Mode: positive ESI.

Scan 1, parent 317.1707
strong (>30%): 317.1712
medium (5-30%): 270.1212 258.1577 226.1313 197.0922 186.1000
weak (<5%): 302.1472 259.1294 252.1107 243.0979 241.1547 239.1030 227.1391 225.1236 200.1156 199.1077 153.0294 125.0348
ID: C14H25N2O6+; most likely C14H24N2O6 as [M+H]+. No structure assigned. Retention 99 s.
Assigned peaks: 125.0348 C5H5N2O2+; 153.0294 C6H5N2O3+; 197.0922 C9H13N2O3+; 199.1077 C9H15N2O3+; 225.1236 C11H17N2O3+ (C3H8O3 lost); 226.1313 C11H18N2O3+•; 227.1391 C11H19N2O3+ (C3H6O3 lost); 239.1030 C11H15N2O4+ (C3H10O2 lost); 241.1547 C12H21N2O3+ (C2H4O3 lost); 243.0979 C10H15N2O5+ (C4H10O lost); 252.1107 C12H16N2O4+•; 259.1294 C11H19N2O5+ (C3H6O lost); 270.1212 C12H18N2O5+•; 302.1472 C13H22N2O6+•; 317.1712 C14H25N2O6+ precursor

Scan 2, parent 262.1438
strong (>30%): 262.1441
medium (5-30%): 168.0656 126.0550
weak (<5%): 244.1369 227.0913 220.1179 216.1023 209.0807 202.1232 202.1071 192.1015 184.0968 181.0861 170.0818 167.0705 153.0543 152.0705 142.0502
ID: Composition C15H20NO3+; not identified further. Retention 103 s.
Assigned peaks: 126.0550 C6H8NO2+; 142.0502 C6H8NO3+; 152.0705 C8H10NO2+; 153.0543 C8H9O3+; 167.0705 C9H11O3+ (C6H9N lost); 168.0656 C8H10NO3+ (C7H10 lost); 170.0818 C8H12NO3+ (C7H8 lost); 181.0861 C10H13O3+ (C5H7N lost); 184.0968 C9H14NO3+ (C6H6 lost); 192.1015 C11H14NO2+ (C4H6O lost); 202.1232 C13H16NO+ (C2H4O2 lost); 216.1023 C13H14NO2+ (C2H6O lost); 262.1441 C15H20NO3+ precursor

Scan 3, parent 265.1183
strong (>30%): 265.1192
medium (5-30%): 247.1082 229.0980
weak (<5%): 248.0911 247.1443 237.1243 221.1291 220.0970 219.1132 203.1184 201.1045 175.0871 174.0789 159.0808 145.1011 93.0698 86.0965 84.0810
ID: Composition C13H17N2O4+; not identified further. Retention 104 s.
Assigned peaks: 84.0810 C5H10N+; 86.0965 C5H12N+; 93.0698 C7H9+; 145.1011 C11H13+; 159.0808 C11H11O+; 174.0789 C10H10N2O+•; 175.0871 C10H11N2O+ (C3H6O3 lost); 203.1184 C12H15N2O+ (CH2O3 lost); 219.1132 C12H15N2O2+ (CH2O2 lost); 220.0970 C12H14NO3+ (CH3NO lost); 221.1291 C12H17N2O2+ (CO2 lost); 229.0980 C13H13N2O2+ (2 H2O lost); 237.1243 C12H17N2O3+ (CO lost); 247.1082 C13H15N2O3+ (H2O lost); 248.0911 C13H14NO4+ (NH3 lost); 265.1192 C13H17N2O4+ precursor

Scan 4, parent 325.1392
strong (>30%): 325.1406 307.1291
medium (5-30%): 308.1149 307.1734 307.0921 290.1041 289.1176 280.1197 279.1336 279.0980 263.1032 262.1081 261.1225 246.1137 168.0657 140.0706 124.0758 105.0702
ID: Composition C15H21N2O6+; not identified further. Retention 105 s.
Assigned peaks: 105.0702 C8H9+; 124.0758 C7H10NO+; 140.0706 C7H10NO2+; 168.0657 C8H10NO3+; 262.1081 C14H16NO4+ (CH5NO2 lost); 263.1032 C13H15N2O4+ (C2H6O2 lost); 279.0980 C13H15N2O5+ (C2H6O lost); 279.1336 C14H19N2O4+ (CH2O2 lost); 289.1176 C15H17N2O4+ (2 H2O lost); 307.1291 C15H19N2O5+ (H2O lost); 325.1406 C15H21N2O6+ precursor

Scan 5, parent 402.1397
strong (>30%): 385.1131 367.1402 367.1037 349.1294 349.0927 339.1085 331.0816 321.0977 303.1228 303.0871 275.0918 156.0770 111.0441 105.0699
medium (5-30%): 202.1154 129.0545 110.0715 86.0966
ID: Composition C17H24NO10+; not identified further. Retention 106 s.
Assigned peaks: 105.0699 C8H9+; 111.0441 C6H7O2+; 129.0545 C6H9O3+; 275.0918 C15H15O5+; 303.0871 C16H15O6+ (CH9NO4 lost); 321.0977 C16H17O7+ (CH7NO3 lost); 331.0816 C17H15O7+ (H9NO3 lost); 339.1085 C16H19O8+ (CH5NO2 lost); 349.0927 C17H17O8+ (2 H2O + NH3 lost); 367.1037 C17H19O9+ (H2O + NH3 lost); 385.1131 C17H21O10+ (NH3 lost)

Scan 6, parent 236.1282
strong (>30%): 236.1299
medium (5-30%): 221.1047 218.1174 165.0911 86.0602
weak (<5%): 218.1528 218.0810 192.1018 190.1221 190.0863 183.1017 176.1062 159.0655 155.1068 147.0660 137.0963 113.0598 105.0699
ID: No confident match or formula. Retention 107 s.

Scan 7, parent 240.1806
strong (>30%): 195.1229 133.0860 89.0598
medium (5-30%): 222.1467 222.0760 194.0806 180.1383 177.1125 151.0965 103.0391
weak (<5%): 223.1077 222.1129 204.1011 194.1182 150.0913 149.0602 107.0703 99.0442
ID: C10H26NO5+; most likely C10H22O5 as [M+NH4]+. No structure assigned. Retention 107 s.
Assigned peaks: 89.0598 C4H9O2+; 99.0442 C5H7O2+; 103.0391 C4H7O3+; 107.0703 C4H11O3+; 151.0965 C6H15O4+ (C4H11NO lost); 177.1125 C8H17O4+ (C2H9NO lost); 195.1229 C8H19O5+ (C2H7N lost)
Structure candidates for C10H22O5 [M+NH4]+, most likely first: 3,6,9,12-Tetraoxatetradecan-1-ol, CCOCCOCCOCCOCCO 43%; not listed 57%

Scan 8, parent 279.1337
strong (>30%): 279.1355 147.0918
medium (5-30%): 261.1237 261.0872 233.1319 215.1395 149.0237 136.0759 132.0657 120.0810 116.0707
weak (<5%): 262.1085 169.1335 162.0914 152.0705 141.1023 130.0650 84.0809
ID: Composition C14H19N2O4+; not identified further. Retention 108 s.
Assigned peaks: 84.0809 C5H10N+; 116.0707 C5H10NO2+; 120.0810 C8H10N+; 130.0650 C9H8N+; 132.0657 C5H10NO3+; 136.0759 C8H10NO+; 141.1023 C7H13N2O+; 147.0918 C9H11N2+; 149.0237 C8H5O3+; 152.0705 C8H10NO2+; 162.0914 C10H12NO+; 261.1237 C14H17N2O3+ (H2O lost); 262.1085 C14H16NO4+ (NH3 lost); 279.1355 C14H19N2O4+ precursor

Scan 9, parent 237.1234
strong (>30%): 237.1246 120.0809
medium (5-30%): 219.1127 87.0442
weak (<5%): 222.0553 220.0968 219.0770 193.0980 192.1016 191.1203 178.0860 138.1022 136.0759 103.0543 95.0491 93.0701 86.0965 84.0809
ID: C12H17N2O3+; most likely C12H16N2O3 as [M+H]+. No structure assigned. Class: Carboxylic acids and derivatives. Retention 119 s.
Assigned peaks: 87.0442 C4H7O2+; 120.0809 C8H10N+; 219.1127 C12H15N2O2+ (H2O lost); 237.1246 C12H17N2O3+ precursor
Structure candidates for C12H16N2O3 [M+H]+, most likely first: 2-(ethylcarbamoylamino)-3-phenylpropanoic acid, CCNC(=O)NC(Cc1ccccc1)C(=O)O 14%; Ala-phe, CC(N)C(=O)NC(Cc1ccccc1)C(=O)O 11%; beta-Ala-Phe, NCCC(=O)NC(Cc1ccccc1)C(=O)O 5%; not listed 70%

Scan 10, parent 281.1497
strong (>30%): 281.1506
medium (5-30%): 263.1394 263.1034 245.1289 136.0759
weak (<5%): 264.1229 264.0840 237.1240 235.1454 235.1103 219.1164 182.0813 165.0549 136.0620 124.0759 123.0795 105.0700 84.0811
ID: Composition C14H21N2O4+; not identified further. Retention 121 s.
Assigned peaks: 84.0811 C5H10N+; 105.0700 C8H9+; 124.0759 C7H10NO+; 136.0759 C8H10NO+; 165.0549 C9H9O3+; 182.0813 C9H12NO3+ (C5H9NO lost); 237.1240 C12H17N2O3+ (C2H4O lost); 245.1289 C14H17N2O2+ (2 H2O lost); 263.1394 C14H19N2O3+ (H2O lost); 264.1229 C14H18NO4+ (NH3 lost); 281.1506 C14H21N2O4+ precursor

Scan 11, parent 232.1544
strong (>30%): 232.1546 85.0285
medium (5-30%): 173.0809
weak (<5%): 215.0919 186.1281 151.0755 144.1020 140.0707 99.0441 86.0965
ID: CAR 4:0, C11H21NO4, [M+H]+; acylcarnitine by its class-specific fragments. Branching and the place of the chain on the backbone are not determined. Retention 123 s.
Assigned peaks: 85.0285 C4H5O2+; 173.0809 C8H13O4+ (C3H9N lost); 232.1546 C11H22NO4+ precursor

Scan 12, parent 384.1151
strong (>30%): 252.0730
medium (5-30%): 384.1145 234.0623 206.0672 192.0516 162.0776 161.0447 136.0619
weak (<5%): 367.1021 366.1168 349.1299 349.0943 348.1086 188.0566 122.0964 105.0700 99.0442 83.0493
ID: S-N6-succinyladenosine, C14H17N5O8, [M+H]+, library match (level 2). SMILES n1(C2OC(CO)C(O)C2O)cnc2c(NC(CC(=O)O)C(=O)O)ncnc21. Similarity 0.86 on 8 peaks. Retention 124 s.
Assigned peaks: 136.0619 C5H6N5+ protonated adenine; 162.0776 C7H8N5+; 188.0566 C8H6N5O+; 192.0516 C7H6N5O2+; 206.0672 C8H8N5O2+; 234.0623 C9H8N5O3+; 252.0730 C9H10N5O4+ (piece *n1cnc2c(NC(CC(=O)O)C(=O)O)ncnc21); 384.1145 C14H18N5O8+ precursor

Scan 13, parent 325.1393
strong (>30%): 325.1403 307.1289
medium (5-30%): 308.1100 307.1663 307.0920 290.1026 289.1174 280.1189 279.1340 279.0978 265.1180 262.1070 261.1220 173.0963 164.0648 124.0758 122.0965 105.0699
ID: Composition C15H21N2O6+; not identified further. Retention 127 s.
Assigned peaks: 105.0699 C8H9+; 122.0965 C8H12N+; 124.0758 C7H10NO+; 173.0963 C12H13O+; 262.1070 C14H16NO4+ (CH5NO2 lost); 265.1180 C13H17N2O4+ (C2H4O2 lost); 279.0978 C13H15N2O5+ (C2H6O lost); 279.1340 C14H19N2O4+ (CH2O2 lost); 280.1189 C14H18NO5+ (CH3NO lost); 290.1026 C15H16NO5+ (H2O + NH3 lost); 307.1289 C15H19N2O5+ (H2O lost); 325.1403 C15H21N2O6+ precursor

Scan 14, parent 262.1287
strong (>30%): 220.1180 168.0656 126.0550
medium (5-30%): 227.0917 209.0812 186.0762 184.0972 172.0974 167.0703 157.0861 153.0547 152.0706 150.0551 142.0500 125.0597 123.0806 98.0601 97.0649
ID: Composition C11H20NO6+; not identified further. Retention 128 s.
Assigned peaks: 97.0649 C6H9O+; 98.0601 C5H8NO+; 123.0806 C8H11O+; 125.0597 C7H9O2+; 126.0550 C6H8NO2+; 142.0500 C6H8NO3+; 150.0551 C8H8NO2+; 152.0706 C8H10NO2+; 153.0547 C8H9O3+; 157.0861 C8H13O3+; 167.0703 C9H11O3+ (C2H9NO3 lost); 168.0656 C8H10NO3+ (C3H10O3 lost); 172.0974 C8H14NO3+ (C3H6O3 lost); 184.0972 C9H14NO3+ (C2H6O3 lost); 186.0762 C8H12NO4+ (C3H8O2 lost); 209.0812 C11H13O4+ (2 H2O + NH3 lost); 220.1180 C9H18NO5+ (C2H2O lost); 227.0917 C11H15O5+ (H2O + NH3 lost)

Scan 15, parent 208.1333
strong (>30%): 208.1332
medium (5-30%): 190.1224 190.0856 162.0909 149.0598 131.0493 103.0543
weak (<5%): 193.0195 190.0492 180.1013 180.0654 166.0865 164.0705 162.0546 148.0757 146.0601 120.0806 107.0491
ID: Composition C12H18NO2+; not identified further. Retention 130 s.
Assigned peaks: 103.0543 C8H7+; 107.0491 C7H7O+; 120.0806 C8H10N+ (C4H8O2 lost); 131.0493 C9H7O+ (C3H11NO lost); 146.0601 C9H8NO+ (C3H10O lost); 148.0757 C9H10NO+ (C3H8O lost); 149.0598 C9H9O2+ (C3H9N lost); 162.0909 C10H12NO+ (C2H6O lost); 164.0705 C9H10NO2+ (C3H8 lost); 166.0865 C9H12NO2+ (C3H6 lost); 180.1013 C10H14NO2+ (C2H4 lost); 190.1224 C12H16NO+ (H2O lost); 208.1332 C12H18NO2+ precursor

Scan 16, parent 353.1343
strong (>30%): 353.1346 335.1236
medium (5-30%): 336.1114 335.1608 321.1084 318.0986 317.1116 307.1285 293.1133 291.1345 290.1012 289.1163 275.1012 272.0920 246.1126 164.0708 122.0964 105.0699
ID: Best ion formula, uncertain: C16H21N2O7+. Retention 131 s.
Assigned peaks: 105.0699 C8H9+; 122.0964 C8H12N+; 164.0708 C9H10NO2+; 246.1126 C14H16NO3+; 272.0920 C15H14NO4+ (CH7NO3 lost); 289.1163 C12H19NO7+•; 291.1345 C15H19N2O4+ (CH2O3 lost); 293.1133 C14H17N2O5+ (C2H4O2 lost); 307.1285 C15H19N2O5+ (CH2O2 lost); 321.1084 C15H17N2O6+ (CH4O lost); 335.1236 C16H19N2O6+ (H2O lost); 353.1346 C16H21N2O7+ precursor

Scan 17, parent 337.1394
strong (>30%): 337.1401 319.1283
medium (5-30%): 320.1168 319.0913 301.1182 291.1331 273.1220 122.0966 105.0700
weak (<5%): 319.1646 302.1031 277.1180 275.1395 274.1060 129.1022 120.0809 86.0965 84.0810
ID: C16H21N2O6+; most likely C16H20N2O6 as [M+H]+. No structure assigned. Retention 132 s.
Assigned peaks: 84.0810 C5H10N+; 86.0965 C5H12N+; 105.0700 C8H9+; 120.0809 C8H10N+; 122.0966 C8H12N+; 129.1022 C6H13N2O+; 275.1395 C15H19N2O3+ (CH2O3 lost); 277.1180 C14H17N2O4+ (C2H4O2 lost); 301.1182 C16H17N2O4+ (2 H2O lost); 302.1031 C16H16NO5+ (H2O + NH3 lost); 319.1283 C16H19N2O5+ (H2O lost); 337.1401 C16H21N2O6+ precursor

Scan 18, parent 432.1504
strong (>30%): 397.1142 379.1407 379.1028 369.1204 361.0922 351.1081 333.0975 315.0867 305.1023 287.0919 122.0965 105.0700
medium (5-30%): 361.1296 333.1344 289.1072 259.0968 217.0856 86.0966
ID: Composition C18H26NO11+; not identified further. Retention 132 s.
Assigned peaks: 105.0700 C8H9+; 217.0856 C13H13O3+; 259.0968 C15H15O4+; 287.0919 C16H15O5+; 289.1072 C16H17O5+; 305.1023 C16H17O6+; 315.0867 C17H15O6+; 333.0975 C17H17O7+ (CH9NO4 lost); 351.1081 C17H19O8+ (CH7NO3 lost); 361.0922 C18H17O8+ (H9NO3 lost); 379.1028 C18H19O9+ (2 H2O + NH3 lost); 397.1142 C18H21O10+ (H2O + NH3 lost)

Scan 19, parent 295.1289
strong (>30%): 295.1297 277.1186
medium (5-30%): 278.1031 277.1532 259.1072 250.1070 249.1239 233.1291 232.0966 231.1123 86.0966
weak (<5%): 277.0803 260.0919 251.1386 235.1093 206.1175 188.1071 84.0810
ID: C14H19N2O5+; most likely C14H18N2O5 as [M+H]+. No structure assigned. Retention 132 s.
Assigned peaks: 84.0810 C5H10N+; 86.0966 C5H12N+; 188.1071 C12H14NO+; 206.1175 C12H16NO2+ (C2H3NO3 lost); 231.1123 C13H15N2O2+ (CH2O2 + H2O lost); 232.0966 C13H14NO3+ (CH5NO2 lost); 233.1291 C13H17N2O2+ (CH2O3 lost); 249.1239 C13H17N2O3+ (CH2O2 lost); 250.1070 C13H16NO4+ (CH3NO lost); 251.1386 C13H19N2O3+ (CO2 lost); 259.1072 C14H15N2O3+ (2 H2O lost); 260.0919 C14H14NO4+ (H2O + NH3 lost); 277.1186 C14H17N2O4+ (H2O lost); 278.1031 C14H16NO5+ (NH3 lost); 295.1297 C14H19N2O5+ precursor

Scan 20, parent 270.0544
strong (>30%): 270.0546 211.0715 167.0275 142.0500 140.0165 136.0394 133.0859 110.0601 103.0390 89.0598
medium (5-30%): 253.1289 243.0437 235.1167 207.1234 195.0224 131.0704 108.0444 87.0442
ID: Best ion formula, uncertain: C10H12N3O4S+. Retention 134 s.
Assigned peaks: 87.0442 C4H7O2+; 89.0598 C4H9O2+; 103.0390 C4H7O3+; 108.0444 C6H6NO+; 110.0601 C6H8NO+; 136.0394 C7H6NO2+; 140.0165 C6H6NOS+; 142.0500 C6H8NO3+; 167.0275 C7H7N2OS+; 195.0224 C8H7N2O2S+ (C2H5NO2 lost); 211.0715 C9H11N2O4+ (CHNS lost); 243.0437 C9H11N2O4S+ (HCN lost); 270.0546 C10H12N3O4S+ precursor

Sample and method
Source given for the study: environmental samples
Acquired on: Q Exactive
Study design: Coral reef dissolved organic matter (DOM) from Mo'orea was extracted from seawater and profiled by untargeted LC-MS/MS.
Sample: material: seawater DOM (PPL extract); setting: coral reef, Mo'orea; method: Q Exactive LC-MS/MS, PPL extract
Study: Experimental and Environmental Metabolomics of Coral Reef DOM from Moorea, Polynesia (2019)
